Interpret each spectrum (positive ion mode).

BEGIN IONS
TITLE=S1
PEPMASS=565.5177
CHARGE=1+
547.5021 19
529.5015 14 C36H65O2+ (2 H2O lost)
284.2674 18
283.2630 89 C18H35O2+
266.2532 19
265.2515 100 C18H33O+
263.2367 26 C18H31O+
247.2422 19 C18H31+
207.1754 16 C14H23O+
199.1693 12 C12H23O2+
185.1537 14 C11H21O2+
179.1452 12
149.1304 16
121.1004 11 C9H13+
111.1145 18
97.0654 11 C6H9O+
95.0848 11 C7H11+
83.0833 9
END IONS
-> Ion formula C36H69O4+; adduct and structure open. RT = 8.1 min

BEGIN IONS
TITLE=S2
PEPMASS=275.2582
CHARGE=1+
275.2589 22 C16H35O3+ precursor
259.2515 5
258.2500 20
257.2480 100 C16H33O2+ (H2O lost)
173.1537 4
159.1390 4
157.0528 3
151.0316 3
145.1232 3
135.1188 6
125.1297 4
117.0934 6
97.0999 4 C7H13+
89.0583 5
END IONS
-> Ion formula C16H35O3+; adduct and structure open. Another ion of the same compound would help confirm this. RT = 7.9 min

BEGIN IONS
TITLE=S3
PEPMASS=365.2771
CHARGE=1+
365.2777 100
309.2852 2 C17H38N2NaO+ (C2O2 lost)
308.2727 6
307.2708 22 C17H36N2NaO+ (C2H2O2 lost)
290.1903 2
285.2535 2
281.8891 2
275.1805 2
275.1472 2
263.2165 3
262.2516 2
262.2140 8
241.2336 3
240.2322 15 C15H30NO+
234.1871 2
200.1261 2 C8H19NNaO3+
126.0525 12 C4H9NNaO2+
101.9975 2
END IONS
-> [M+Na]+ of C19H38N2O3: Lauramidopropyl betaine, CCCCCCCCCCCC(=O)NCCC[N+](C)(C)CC(=O)[O-], or an isomer much like it. Likely class: Carboxylic acids and derivatives. RT = 4.8 min.
Possible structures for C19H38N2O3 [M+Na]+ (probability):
  91% Lauramidopropyl betaine, CCCCCCCCCCCC(=O)NCCC[N+](C)(C)CC(=O)[O-]
  9% something else

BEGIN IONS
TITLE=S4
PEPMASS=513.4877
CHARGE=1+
276.2605 13
275.2577 25 C16H35O3+
258.2507 22
257.2495 84 C16H33O2+
240.2393 18
239.2373 100 C16H31O+
221.2240 9
159.1351 5
137.1326 10 C10H17+
127.1453 5
123.1175 11 C9H15+
109.1015 16 C8H13+
99.1161 9 C7H15+
97.0989 11
95.0871 7
89.0583 6
85.1002 6 C6H13+
83.0834 6
END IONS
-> Ion formula C32H65O4+; adduct and structure open. RT = 7.9 min

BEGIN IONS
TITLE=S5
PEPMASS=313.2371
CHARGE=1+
229.2224 9
212.1994 9
185.1271 12
175.1357 7
158.1279 14
157.1570 16
157.1225 100 C9H17O2+
149.0612 10
139.1109 50 C9H15O+
121.9323 8
121.0991 9
111.1151 9
101.0579 10
100.1208 12
97.0965 11
83.0126 12 C4H3O2+
81.0696 11 C6H9+
79.0543 12 C6H7+
END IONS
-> Ion formula C18H33O4+; adduct and structure open. RT = 4.7 min

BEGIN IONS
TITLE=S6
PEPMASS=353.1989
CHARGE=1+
353.1996 5 C16H33O6S+ precursor
351.2455 6
228.2038 13
227.2011 85 C14H27O2+
184.1776 12
183.2052 4
183.1741 100 C12H23O+
165.1617 8
164.0565 4
153.0200 5
123.1153 10 C9H15+
110.1031 6
109.1004 23 C8H13+
99.1157 6 C7H15+
97.0984 4
95.0845 13 C7H11+
85.1005 8 C6H13+
83.0848 5 C6H11+
END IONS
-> Likely formula C16H32O6S ([M+H]+, ion C16H33O6S+). RT = 5.6 min.
Possible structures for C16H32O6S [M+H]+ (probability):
  47% 2-(2-dodecanoyloxyethoxy)ethanesulfonic acid, CCCCCCCCCCCC(=O)OCCOCCS(=O)(=O)O
  53% something else

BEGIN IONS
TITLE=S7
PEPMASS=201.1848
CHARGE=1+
201.1856 100 C12H25O2+ precursor
181.1559 3
179.1054 3
135.1133 3
131.1216 2
131.1051 2 C7H15O2+ (C5H10 lost)
117.0895 11 C6H13O2+ (C6H12 lost)
109.1023 5 C8H13+ (C4H12O2 lost)
103.0746 11 C5H11O2+ (C7H14 lost)
101.0575 2
97.0641 2 C6H9O+
95.0847 3 C7H11+
93.0665 2
89.0585 19
85.1002 2 C6H13+
84.0564 2
83.0846 2 C6H11+
83.0477 2 C5H7O+
END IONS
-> Ion formula C12H25O2+; adduct and structure open. Likely class: Fatty Acyls. RT = 6.5 min

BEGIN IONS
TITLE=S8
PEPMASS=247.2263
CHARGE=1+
247.2266 34 C14H31O3+ precursor
230.2196 16
229.2155 100 C14H29O2+ (H2O lost)
117.0920 5 C6H13O2+
103.0753 5 C5H11O2+
END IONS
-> Ion formula C14H31O3+; adduct and structure open. Another ion of the same compound would help confirm this. RT = 7.2 min

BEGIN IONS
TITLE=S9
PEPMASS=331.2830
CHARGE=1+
331.2870 11 C19H39O4+ precursor
314.2779 24
313.3353 10
313.2712 100 C19H37O3+ (H2O lost)
313.1231 10
241.2533 12 C16H33O+ (C3H6O3 lost)
240.2397 29
239.2364 91 C16H31O+ (C3H8O3 lost)
227.1354 11
199.1681 15 C12H23O2+
151.0949 18 C6H15O4+
131.0898 11
127.1502 12
114.0938 13
109.1006 13 C8H13+
97.1004 21 C7H13+
95.0827 24
81.0725 12
END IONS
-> Ion formula C19H39O4+; adduct and structure open. RT = 7.5 min

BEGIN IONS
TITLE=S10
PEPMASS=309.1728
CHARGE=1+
184.1775 12
183.1744 100 C12H23O+
165.1642 10 C12H21+
123.1157 8 C9H15+
113.1303 4
109.0993 24
99.1159 7 C7H15+
97.0991 6
95.0849 28 C7H11+
85.1000 12 C6H13+
83.0847 10 C6H11+
END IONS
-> Likely formula C14H28O5S ([M+H]+, ion C14H29O5S+). RT = 4.9 min.
Possible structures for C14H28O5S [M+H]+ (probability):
  38% 2-dodecanoyloxyethanesulfonic acid, CCCCCCCCCCCC(=O)OCCS(=O)(=O)O
  62% something else

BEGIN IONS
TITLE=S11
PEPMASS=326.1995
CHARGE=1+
326.1972 20 C14H32NO5S+ precursor
219.1944 33 C12H27O3+
203.1860 5
201.1845 89 C12H25O2+
184.1770 22
183.1985 7
183.1729 100 C12H23O+
163.1424 5
155.1414 5
144.0301 16
123.1162 9 C9H15+
123.0897 7
110.1052 6
109.1008 11 C8H13+
103.0986 6
103.0732 5
98.0686 6
95.0838 11
END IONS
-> Ion formula C14H32NO5S+; adduct and structure open. Another ion of the same compound would help confirm this. RT = 4.9 min

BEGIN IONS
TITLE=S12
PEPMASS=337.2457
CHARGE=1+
337.2477 100 C17H34N2NaO3+ precursor
322.3152 3
319.2850 4
306.7154 3
301.7534 4
296.3148 3
293.2498 3
280.2407 5
279.2425 21
278.1003 3
235.1844 3
234.2200 3
234.1809 20 C13H25NNaO+
213.2015 6
212.2283 4
212.1998 11 C13H26NO+
183.2334 3
126.0523 17 C4H9NNaO2+
END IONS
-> Ion formula C17H34N2NaO3+; adduct and structure open. Another ion of the same compound would help confirm this. RT = 4.2 min

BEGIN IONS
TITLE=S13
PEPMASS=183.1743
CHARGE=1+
183.1744 40 C12H23O+ precursor
165.1711 6
123.1151 32
110.1057 5
109.1006 66 C8H13+ (C4H10O lost)
109.0584 6
99.1172 24 C7H15+ (C5H8O lost)
97.1014 15 C7H13+ (C5H10O lost)
96.0901 11
95.0852 100 C7H11+ (C5H12O lost)
86.1031 12
85.1012 50 C6H13+ (C6H10O lost)
85.0655 6 C5H9O+ (C7H14 lost)
85.0225 7
84.0886 7
83.0839 26
82.0715 5
81.0709 23 C6H9+
END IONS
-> Ion formula C12H23O+; adduct and structure open. RT = 6.5 min

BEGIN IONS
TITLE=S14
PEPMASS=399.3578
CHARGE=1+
399.3597 15 C23H47N2O3+ precursor
397.2411 4
381.2272 5
359.1863 4
321.1385 4
299.2507 4
298.2974 8
297.2987 38
296.2943 100 C19H38NO+
255.2301 25 C16H31O2+
216.0245 4
211.2052 6 C14H27O+
193.1957 4
193.0174 5
148.9863 4
133.0639 4
123.1142 5
95.0816 4
END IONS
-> Likely formula C23H46N2O3 ([M+H]+, ion C23H47N2O3+). Likely class: Carboxylic acids and derivatives. RT = 6.3 min.
Possible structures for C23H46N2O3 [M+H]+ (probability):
  50% pendecamaine, CCCCCCCCCCCCCCCC(=O)NCCC[N+](C)(C)CC(=O)[O-]
  50% something else

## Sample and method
Species named by the depositors: Homo sapiens
Mass spectrometer: maXis
Preparation in this study: Products extracted in 50:50 ethanol/water, dried, resuspended with internal standards (fluconazole, amitriptyline); UPLC C18 column, maXis Q-TOF, positive ESI, data-dependent MS/MS, m/z 80-2000.
Method: UPLC-Q-TOF maXis positive mode
Material: personal beauty product
Data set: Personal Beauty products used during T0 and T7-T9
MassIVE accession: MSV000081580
